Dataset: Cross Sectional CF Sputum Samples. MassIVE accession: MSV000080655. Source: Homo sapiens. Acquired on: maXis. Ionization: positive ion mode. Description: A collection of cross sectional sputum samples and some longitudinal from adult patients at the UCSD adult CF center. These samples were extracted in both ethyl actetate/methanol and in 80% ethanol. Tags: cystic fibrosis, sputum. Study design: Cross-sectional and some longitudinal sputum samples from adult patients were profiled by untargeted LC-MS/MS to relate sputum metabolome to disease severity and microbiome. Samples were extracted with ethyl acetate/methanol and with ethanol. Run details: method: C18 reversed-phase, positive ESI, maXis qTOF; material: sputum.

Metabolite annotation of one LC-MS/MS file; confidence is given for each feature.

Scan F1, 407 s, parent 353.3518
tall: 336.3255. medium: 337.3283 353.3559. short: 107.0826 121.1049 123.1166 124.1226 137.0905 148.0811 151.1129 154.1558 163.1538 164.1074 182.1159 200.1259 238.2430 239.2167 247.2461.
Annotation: Ion C22H45N2O+, likely [M+H]+ of C22H44N2O; structure open.
Annotated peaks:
  m/z 123.1166 C9H15+
  m/z 336.3255 C22H42NO+ loss of NH3
  m/z 353.3559 C22H45N2O+ (precursor)

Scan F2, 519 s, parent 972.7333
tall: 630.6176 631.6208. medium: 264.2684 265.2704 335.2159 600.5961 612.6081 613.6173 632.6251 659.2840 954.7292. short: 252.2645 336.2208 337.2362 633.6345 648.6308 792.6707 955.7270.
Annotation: Ion C54H102NO13+, likely [M+H]+ of C54H101NO13; structure open. Likely class: Sphingolipids.
Annotated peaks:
  m/z 264.2684 C18H34N+
  m/z 337.2362 C20H33O4+
  m/z 600.5961 C37H78NO4+
  m/z 612.6081 C42H78NO+
  m/z 613.6173 C42H79NO+•
  m/z 630.6176 C42H80NO2+
  m/z 648.6308 C42H82NO3+
  m/z 792.6707 C48H90NO7+
  m/z 954.7292 C54H100NO12+ loss of H2O
  m/z 955.7270 C54H101NO12+•

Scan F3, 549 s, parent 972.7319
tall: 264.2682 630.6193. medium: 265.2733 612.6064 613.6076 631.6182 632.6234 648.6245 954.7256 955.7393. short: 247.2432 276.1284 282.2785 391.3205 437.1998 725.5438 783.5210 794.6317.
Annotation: Ion C54H102NO13+, likely [M+H]+ of C54H101NO13; structure open.
Annotated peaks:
  m/z 247.2432 C18H31+
  m/z 264.2682 C18H34N+
  m/z 282.2785 C18H36NO+
  m/z 391.3205 C25H43O3+
  m/z 437.1998 C19H33O11+
  m/z 612.6064 C42H78NO+
  m/z 630.6193 C42H80NO2+
  m/z 648.6245 C42H82NO3+
  m/z 794.6317 C43H88NO11+
  m/z 954.7256 C54H100NO12+ loss of H2O

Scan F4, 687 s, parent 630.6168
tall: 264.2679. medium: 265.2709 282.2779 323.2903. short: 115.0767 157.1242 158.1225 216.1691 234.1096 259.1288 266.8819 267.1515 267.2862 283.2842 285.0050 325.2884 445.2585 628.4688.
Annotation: Level 3: Cer 18:1;O2/24:1 | C42H81NO3 | [M+H-H2O]+.
Annotated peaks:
  m/z 264.2679 C18H34N+
  m/z 282.2779 C18H36NO+
  m/z 325.2884 C24H37+
